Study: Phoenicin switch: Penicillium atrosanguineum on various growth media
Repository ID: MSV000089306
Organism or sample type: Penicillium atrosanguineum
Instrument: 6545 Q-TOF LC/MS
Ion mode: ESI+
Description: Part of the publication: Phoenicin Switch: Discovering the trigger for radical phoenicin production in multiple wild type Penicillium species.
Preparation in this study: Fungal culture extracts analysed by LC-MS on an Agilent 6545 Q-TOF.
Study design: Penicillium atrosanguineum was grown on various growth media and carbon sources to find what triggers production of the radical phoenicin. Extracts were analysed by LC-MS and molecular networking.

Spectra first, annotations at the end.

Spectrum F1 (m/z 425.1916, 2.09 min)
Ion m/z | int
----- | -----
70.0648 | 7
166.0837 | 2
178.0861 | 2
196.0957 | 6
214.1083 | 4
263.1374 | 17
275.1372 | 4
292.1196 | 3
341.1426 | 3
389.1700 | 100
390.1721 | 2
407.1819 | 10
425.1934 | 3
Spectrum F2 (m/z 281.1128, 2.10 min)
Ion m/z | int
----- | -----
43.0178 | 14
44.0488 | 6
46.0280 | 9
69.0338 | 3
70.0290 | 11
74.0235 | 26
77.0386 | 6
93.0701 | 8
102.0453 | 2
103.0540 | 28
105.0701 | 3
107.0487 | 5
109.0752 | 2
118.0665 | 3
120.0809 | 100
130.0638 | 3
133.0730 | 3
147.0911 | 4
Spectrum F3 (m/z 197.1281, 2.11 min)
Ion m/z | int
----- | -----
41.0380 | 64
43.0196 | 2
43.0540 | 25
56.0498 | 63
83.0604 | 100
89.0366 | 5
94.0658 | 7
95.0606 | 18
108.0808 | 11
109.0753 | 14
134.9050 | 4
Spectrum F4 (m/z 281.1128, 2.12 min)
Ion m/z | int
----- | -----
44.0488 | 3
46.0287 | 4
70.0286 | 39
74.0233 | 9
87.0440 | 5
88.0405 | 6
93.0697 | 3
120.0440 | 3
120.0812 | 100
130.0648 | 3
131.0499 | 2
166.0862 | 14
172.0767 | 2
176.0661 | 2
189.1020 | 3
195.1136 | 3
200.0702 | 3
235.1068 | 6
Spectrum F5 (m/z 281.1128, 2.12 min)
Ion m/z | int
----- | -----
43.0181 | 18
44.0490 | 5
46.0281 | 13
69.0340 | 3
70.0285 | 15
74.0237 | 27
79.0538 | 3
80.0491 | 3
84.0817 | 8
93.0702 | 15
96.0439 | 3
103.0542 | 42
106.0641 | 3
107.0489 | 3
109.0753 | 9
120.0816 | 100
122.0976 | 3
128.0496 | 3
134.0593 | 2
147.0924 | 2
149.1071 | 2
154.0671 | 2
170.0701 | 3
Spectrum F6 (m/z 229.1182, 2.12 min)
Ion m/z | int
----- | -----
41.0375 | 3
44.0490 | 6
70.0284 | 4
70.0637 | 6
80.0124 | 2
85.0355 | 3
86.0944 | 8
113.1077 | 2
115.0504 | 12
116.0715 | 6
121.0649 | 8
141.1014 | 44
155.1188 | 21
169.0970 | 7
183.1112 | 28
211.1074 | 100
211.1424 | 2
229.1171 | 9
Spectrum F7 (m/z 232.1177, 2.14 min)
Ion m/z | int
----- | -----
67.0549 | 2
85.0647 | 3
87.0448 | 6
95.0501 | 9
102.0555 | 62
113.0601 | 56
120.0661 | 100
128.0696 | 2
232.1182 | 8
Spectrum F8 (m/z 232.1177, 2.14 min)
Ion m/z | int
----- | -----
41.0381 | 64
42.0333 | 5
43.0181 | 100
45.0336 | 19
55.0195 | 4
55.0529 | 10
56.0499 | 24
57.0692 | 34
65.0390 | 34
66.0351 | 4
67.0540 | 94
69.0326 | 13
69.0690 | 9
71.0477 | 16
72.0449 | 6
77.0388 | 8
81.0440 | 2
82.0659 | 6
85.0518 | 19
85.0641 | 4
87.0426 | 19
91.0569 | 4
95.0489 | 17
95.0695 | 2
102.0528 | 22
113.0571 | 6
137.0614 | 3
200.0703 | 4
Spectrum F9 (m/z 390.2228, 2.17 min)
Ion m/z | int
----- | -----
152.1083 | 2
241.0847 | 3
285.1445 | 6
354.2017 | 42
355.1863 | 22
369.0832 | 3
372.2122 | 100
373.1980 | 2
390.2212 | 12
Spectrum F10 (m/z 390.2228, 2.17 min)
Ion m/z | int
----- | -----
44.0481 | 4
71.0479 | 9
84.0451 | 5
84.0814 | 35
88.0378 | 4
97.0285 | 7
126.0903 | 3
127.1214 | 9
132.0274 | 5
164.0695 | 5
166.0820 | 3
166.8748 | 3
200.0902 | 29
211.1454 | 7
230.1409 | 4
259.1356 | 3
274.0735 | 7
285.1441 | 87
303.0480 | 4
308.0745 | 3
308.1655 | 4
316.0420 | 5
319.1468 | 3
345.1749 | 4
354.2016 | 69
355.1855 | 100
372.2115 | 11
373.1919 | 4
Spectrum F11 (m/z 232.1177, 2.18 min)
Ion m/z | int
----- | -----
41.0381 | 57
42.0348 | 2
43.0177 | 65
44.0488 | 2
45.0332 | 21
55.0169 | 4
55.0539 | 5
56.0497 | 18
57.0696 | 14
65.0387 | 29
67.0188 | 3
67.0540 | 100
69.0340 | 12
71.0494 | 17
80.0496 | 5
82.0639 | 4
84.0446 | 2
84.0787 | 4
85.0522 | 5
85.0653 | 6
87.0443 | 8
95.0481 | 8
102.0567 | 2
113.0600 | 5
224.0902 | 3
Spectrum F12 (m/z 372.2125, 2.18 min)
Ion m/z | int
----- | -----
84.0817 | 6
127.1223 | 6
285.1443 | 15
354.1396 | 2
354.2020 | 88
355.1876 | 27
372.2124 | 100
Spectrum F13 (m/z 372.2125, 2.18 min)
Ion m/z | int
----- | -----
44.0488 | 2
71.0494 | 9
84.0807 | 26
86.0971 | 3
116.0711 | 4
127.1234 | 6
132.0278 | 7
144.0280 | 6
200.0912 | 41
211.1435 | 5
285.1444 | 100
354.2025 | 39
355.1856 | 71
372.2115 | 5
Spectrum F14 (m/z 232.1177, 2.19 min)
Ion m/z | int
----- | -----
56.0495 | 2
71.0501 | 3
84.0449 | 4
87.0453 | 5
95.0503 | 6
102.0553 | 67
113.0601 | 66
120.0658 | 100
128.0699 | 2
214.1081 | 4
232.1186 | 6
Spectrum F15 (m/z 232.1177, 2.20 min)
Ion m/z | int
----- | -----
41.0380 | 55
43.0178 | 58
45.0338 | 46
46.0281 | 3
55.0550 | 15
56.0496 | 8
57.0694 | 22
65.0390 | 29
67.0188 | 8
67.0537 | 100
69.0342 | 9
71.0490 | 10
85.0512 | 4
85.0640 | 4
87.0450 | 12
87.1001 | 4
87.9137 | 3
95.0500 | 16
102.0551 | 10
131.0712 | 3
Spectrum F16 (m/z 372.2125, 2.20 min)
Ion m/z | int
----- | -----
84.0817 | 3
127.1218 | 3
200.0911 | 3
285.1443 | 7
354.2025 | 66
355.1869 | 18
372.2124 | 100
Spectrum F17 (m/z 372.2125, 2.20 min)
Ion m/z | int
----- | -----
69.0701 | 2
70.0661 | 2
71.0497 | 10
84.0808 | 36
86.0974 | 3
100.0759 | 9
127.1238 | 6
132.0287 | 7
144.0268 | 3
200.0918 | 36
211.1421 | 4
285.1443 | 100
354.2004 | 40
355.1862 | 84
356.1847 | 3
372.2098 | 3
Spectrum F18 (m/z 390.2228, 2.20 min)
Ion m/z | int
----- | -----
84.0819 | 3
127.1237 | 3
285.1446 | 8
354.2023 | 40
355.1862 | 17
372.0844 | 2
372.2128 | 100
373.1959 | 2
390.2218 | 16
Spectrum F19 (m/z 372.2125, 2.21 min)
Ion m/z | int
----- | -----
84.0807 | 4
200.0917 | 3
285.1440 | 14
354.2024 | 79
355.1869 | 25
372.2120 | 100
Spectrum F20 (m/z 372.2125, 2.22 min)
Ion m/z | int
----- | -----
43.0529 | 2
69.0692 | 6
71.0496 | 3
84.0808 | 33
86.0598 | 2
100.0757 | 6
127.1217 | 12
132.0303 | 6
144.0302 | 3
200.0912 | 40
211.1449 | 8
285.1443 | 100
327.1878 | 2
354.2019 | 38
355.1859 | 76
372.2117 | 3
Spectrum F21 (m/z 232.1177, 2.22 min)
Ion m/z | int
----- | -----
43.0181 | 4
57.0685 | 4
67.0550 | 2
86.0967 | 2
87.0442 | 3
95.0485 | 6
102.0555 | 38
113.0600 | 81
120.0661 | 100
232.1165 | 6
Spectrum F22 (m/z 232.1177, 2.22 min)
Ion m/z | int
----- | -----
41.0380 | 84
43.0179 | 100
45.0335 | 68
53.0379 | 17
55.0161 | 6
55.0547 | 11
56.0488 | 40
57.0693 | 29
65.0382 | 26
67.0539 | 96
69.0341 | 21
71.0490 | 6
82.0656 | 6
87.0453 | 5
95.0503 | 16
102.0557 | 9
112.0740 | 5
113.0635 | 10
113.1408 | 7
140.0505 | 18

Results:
F1 (425.1916): Ion C20H29N2O8+, likely [M+H]+ of C20H28N2O8; structure open. Class: Carboxylic acids and derivatives.
Ranked candidates for C20H28N2O8 [M+H]+: O=C(O)C(Cc1ccccc1)NC(=O)C1CCCN1CC(=O)C(O)C(O)C(O)CO (in silico) 0.10 | O=C(O)C(Cc1ccccc1)NC(=O)C1CCCN1CC1(O)OC(CO)C(O)C1O (in silico) 0.09 | other 0.81
Fragment ions: 70.0648: C4H8N+ | 196.0957: C10H14NO3+ | 214.1083: C10H16NO4+ | 389.1700: C20H25N2O6+ loss of 2 H2O | 407.1819: C20H27N2O7+ loss of H2O | 425.1934: C20H29N2O8+ (precursor)
F2 (281.1128): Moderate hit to Asp-Phe, NC(CC(=O)O)C(O)=NC(Cc1ccccc1)C(=O)O; C13H16N2O5 as [M+H]+. The formula is firmer than the structure. Belongs to Organic acids and derivatives > Carboxylic acids and derivatives.
Fragment ions: 43.0178: C2H3O+ | 46.0280: CH4NO+ | 70.0290: C3H4NO+ | 77.0386: C6H5+ | 93.0701: C7H9+ | 103.0540: C8H7+ | 107.0487: C7H7O+ | 120.0809: C8H10N+ | 147.0911: C9H11N2+
F3 (197.1281): Ion C10H17N2O2+, likely [M+H]+ of C10H16N2O2; structure open. Class: Carboxylic acids and derivatives.
Fragment ions: 41.0380: C3H5+ | 43.0540: C3H7+ | 56.0498: C3H6N+ | 83.0604: C4H7N2+ | 94.0658: C6H8N+ | 95.0606: C5H7N2+ | 108.0808: C7H10N+ loss of C3H7NO2 | 109.0753: C6H9N2+ loss of C4H8O2
F4 (281.1128): C13H16N2O5, [M+H]+: Asp-Phe or an isomer (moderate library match). NC(CC(=O)O)C(O)=NC(Cc1ccccc1)C(=O)O. Belongs to Organic acids and derivatives / Carboxylic acids and derivatives.
Fragment ions: 46.0287: CH4NO+ | 70.0286: C3H4NO+ | 88.0405: C3H6NO2+ | 120.0812: C8H10N+ | 130.0648: C9H8N+ | 131.0499: C9H7O+ | 166.0862: C9H12NO2+ | 172.0767: C11H10NO+ | 189.1020: C11H13N2O+ loss of C2H4O4 | 200.0702: C12H10NO2+ loss of CH7NO3 | 235.1068: C12H15N2O3+ loss of CH2O2
F5 (281.1128): Formula C13H16N2O5, ion [M+H]+. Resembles Asp-Phe (NC(CC(=O)O)C(O)=NC(Cc1ccccc1)C(=O)O) but not peak for peak; possibly an isomer. Compound class: Organic acids and derivatives > Carboxylic acids and derivatives.
Fragment ions: 43.0181: C2H3O+ | 46.0281: CH4NO+ | 70.0285: C3H4NO+ | 79.0538: C6H7+ | 93.0702: C7H9+ | 103.0542: C8H7+ | 107.0489: C7H7O+ | 120.0816: C8H10N+ | 128.0496: C9H6N+ | 147.0924: C9H11N2+
F6 (229.1182): Ion C10H17N2O4+, likely [M+H]+ of C10H16N2O4; structure open. Class: Carboxylic acids and derivatives.
Ranked candidates for C10H16N2O4 [M+H]+: CC(C)CC1NC(=O)C(CC(=O)O)NC1=O 0.20 | 2-(5-butan-2-yl-3,6-dioxopiperazin-2-yl)acetic acid, CCC(C)C1NC(=O)C(CC(=O)O)NC1=O (in silico) 0.04 | other 0.76
Fragment ions: 44.0490: C2H6N+ | 70.0284: C3H4NO+ | 115.0504: C4H7N2O2+ | 116.0715: C5H10NO2+ | 121.0649: C8H9O+ | 141.1014: C7H13N2O+ loss of C3H4O3 | 155.1188: C8H15N2O+ loss of C2H2O3 | 169.0970: C8H13N2O2+ loss of C2H4O2 | 211.1074: C10H15N2O3+ loss of H2O | 229.1171: C10H17N2O4+ (precursor)
F7 (232.1177): Ion C10H18NO5+, likely [M+H]+ of C10H17NO5; structure open.
Ranked candidates for C10H17NO5 [M+H]+: CC(=CC(=O)N(O)CCCC(=O)O)CCO (in silico) 0.21 | other 0.79
Fragment ions: 87.0448: C4H7O2+ | 95.0501: C6H7O+ | 102.0555: C4H8NO2+ | 113.0601: C6H9O2+ | 120.0661: C4H10NO3+ | 232.1182: C10H18NO5+ (precursor)
F8 (232.1177): Ion C10H18NO5+, likely [M+H]+ of C10H17NO5; structure open.
Ranked candidates for C10H17NO5 [M+H]+: CC(=CC(=O)N(O)CCCC(=O)O)CCO (in silico) 0.15 | other 0.85
Fragment ions: 41.0381: C3H5+ | 42.0333: C2H4N+ | 43.0181: C2H3O+ | 45.0336: C2H5O+ | 56.0499: C3H6N+ | 57.0692: C4H9+ | 65.0390: C5H5+ | 67.0540: C5H7+ | 69.0326: C4H5O+ | 69.0690: C5H9+ | 72.0449: C3H6NO+ | 77.0388: C6H5+ | 82.0659: C5H8N+ | 95.0489: C6H7O+
F9 (390.2228): Ion C17H32N3O7+, likely [M+H]+ of C17H31N3O7; structure open.
Fragment ions: 285.1445: C13H21N2O5+ | 354.2017: C17H28N3O5+ loss of 2 H2O | 355.1863: C17H27N2O6+ loss of H2O + NH3 | 372.2122: C17H30N3O6+ loss of H2O | 390.2212: C17H32N3O7+ (precursor)
F10 (390.2228): Composition C17H32N3O7+; not identified further.
Fragment ions: 84.0451: C4H6NO+ | 84.0814: C5H10N+ | 97.0285: C5H5O2+ | 211.1454: C11H19N2O2+ | 285.1441: C13H21N2O5+ | 354.2016: C17H28N3O5+ loss of 2 H2O | 355.1855: C17H27N2O6+ loss of H2O + NH3 | 372.2115: C17H30N3O6+ loss of H2O
F11 (232.1177): Ion C10H18NO5+, likely [M+H]+ of C10H17NO5; structure open.
Ranked candidates for C10H17NO5 [M+H]+: CC(=CC(=O)N(O)CCCC(=O)O)CCO (in silico) 0.15 | other 0.85
Fragment ions: 41.0381: C3H5+ | 43.0177: C2H3O+ | 45.0332: C2H5O+ | 55.0169: C3H3O+ | 55.0539: C4H7+ | 56.0497: C3H6N+ | 57.0696: C4H9+ | 65.0387: C5H5+ | 67.0540: C5H7+ | 69.0340: C4H5O+ | 71.0494: C4H7O+ | 80.0496: C5H6N+ | 85.0653: C5H9O+ | 87.0443: C4H7O2+ | 95.0481: C6H7O+ | 113.0600: C6H9O2+
F12 (372.2125): Best ion formula, uncertain: C17H30N3O6+.
Fragment ions: 84.0817: C5H10N+ | 127.1223: C7H15N2+ | 285.1443: C13H21N2O5+ loss of C4H9NO | 354.2020: C17H28N3O5+ loss of H2O | 355.1876: C17H27N2O6+ loss of NH3 | 372.2124: C17H30N3O6+ (precursor)
F13 (372.2125): Composition C17H30N3O6+; not identified further. Class: Carboxylic acids and derivatives.
Fragment ions: 71.0494: C4H7O+ | 84.0807: C5H10N+ | 127.1234: C7H15N2+ | 200.0912: C9H14NO4+ | 211.1435: C11H19N2O2+ | 285.1444: C13H21N2O5+ loss of C4H9NO | 354.2025: C17H28N3O5+ loss of H2O | 355.1856: C17H27N2O6+ loss of NH3 | 372.2115: C17H30N3O6+ (precursor)
F14 (232.1177): Ion C10H18NO5+, likely [M+H]+ of C10H17NO5; structure open.
Ranked candidates for C10H17NO5 [M+H]+: CC(=CC(=O)N(O)CCCC(=O)O)CCO (in silico) 0.21 | other 0.79
Fragment ions: 95.0503: C6H7O+ | 102.0553: C4H8NO2+ | 113.0601: C6H9O2+ | 120.0658: C4H10NO3+ | 232.1186: C10H18NO5+ (precursor)
F15 (232.1177): Ion C10H18NO5+, likely [M+H]+ of C10H17NO5; structure open.
Ranked candidates for C10H17NO5 [M+H]+: CC(=CC(=O)N(O)CCCC(=O)O)CCO (in silico) 0.15 | other 0.85
Fragment ions: 41.0380: C3H5+ | 43.0178: C2H3O+ | 45.0338: C2H5O+ | 55.0550: C4H7+ | 56.0496: C3H6N+ | 57.0694: C4H9+ | 65.0390: C5H5+ | 67.0188: C4H3O+ | 67.0537: C5H7+ | 69.0342: C4H5O+ | 71.0490: C4H7O+ | 85.0640: C5H9O+ | 87.0450: C4H7O2+ | 95.0500: C6H7O+ | 102.0551: C4H8NO2+
F16 (372.2125): Best ion formula, uncertain: C17H30N3O6+.
Fragment ions: 84.0817: C5H10N+ | 200.0911: C9H14NO4+ | 285.1443: C13H21N2O5+ loss of C4H9NO | 354.2025: C17H28N3O5+ loss of H2O | 355.1869: C17H27N2O6+ loss of NH3 | 372.2124: C17H30N3O6+ (precursor)
F17 (372.2125): Composition C17H30N3O6+; not identified further. Class: Carboxylic acids and derivatives.
Fragment ions: 71.0497: C4H7O+ | 84.0808: C5H10N+ | 100.0759: C5H10NO+ | 127.1238: C7H15N2+ | 132.0287: C4H6NO4+ | 200.0918: C9H14NO4+ | 285.1443: C13H21N2O5+ loss of C4H9NO | 354.2004: C17H28N3O5+ loss of H2O | 355.1862: C17H27N2O6+ loss of NH3 | 372.2098: C17H30N3O6+ (precursor)
F18 (390.2228): Ion C17H32N3O7+, likely [M+H]+ of C17H31N3O7; structure open.
Fragment ions: 285.1446: C13H21N2O5+ | 354.2023: C17H28N3O5+ loss of 2 H2O | 355.1862: C17H27N2O6+ loss of H2O + NH3 | 372.2128: C17H30N3O6+ loss of H2O | 390.2218: C17H32N3O7+ (precursor)
F19 (372.2125): Best ion formula, uncertain: C17H30N3O6+.
Fragment ions: 84.0807: C5H10N+ | 285.1440: C13H21N2O5+ loss of C4H9NO | 354.2024: C17H28N3O5+ loss of H2O | 355.1869: C17H27N2O6+ loss of NH3 | 372.2120: C17H30N3O6+ (precursor)
F20 (372.2125): Ion C17H30N3O6+, likely [M+H]+ of C17H29N3O6; structure open. Class: Carboxylic acids and derivatives.
Fragment ions: 69.0692: C5H9+ | 84.0808: C5H10N+ | 100.0757: C5H10NO+ | 132.0303: C4H6NO4+ | 200.0912: C9H14NO4+ | 211.1449: C11H19N2O2+ | 285.1443: C13H21N2O5+ loss of C4H9NO | 354.2019: C17H28N3O5+ loss of H2O | 355.1859: C17H27N2O6+ loss of NH3 | 372.2117: C17H30N3O6+ (precursor)
F21 (232.1177): Ion C10H18NO5+, likely [M+H]+ of C10H17NO5; structure open.
Ranked candidates for C10H17NO5 [M+H]+: CC(=CC(=O)N(O)CCCC(=O)O)CCO (in silico) 0.21 | other 0.79
Fragment ions: 95.0485: C6H7O+ | 102.0555: C4H8NO2+ | 113.0600: C6H9O2+ | 120.0661: C4H10NO3+ | 232.1165: C10H18NO5+ (precursor)
F22 (232.1177): Ion C10H18NO5+, likely [M+H]+ of C10H17NO5; structure open.
Ranked candidates for C10H17NO5 [M+H]+: CC(=CC(=O)N(O)CCCC(=O)O)CCO (in silico) 0.15 | other 0.85
Fragment ions: 41.0380: C3H5+ | 43.0179: C2H3O+ | 45.0335: C2H5O+ | 53.0379: C4H5+ | 55.0547: C4H7+ | 56.0488: C3H6N+ | 57.0693: C4H9+ | 65.0382: C5H5+ | 67.0539: C5H7+ | 69.0341: C4H5O+ | 71.0490: C4H7O+ | 82.0656: C5H8N+ | 95.0503: C6H7O+ | 102.0557: C4H8NO2+
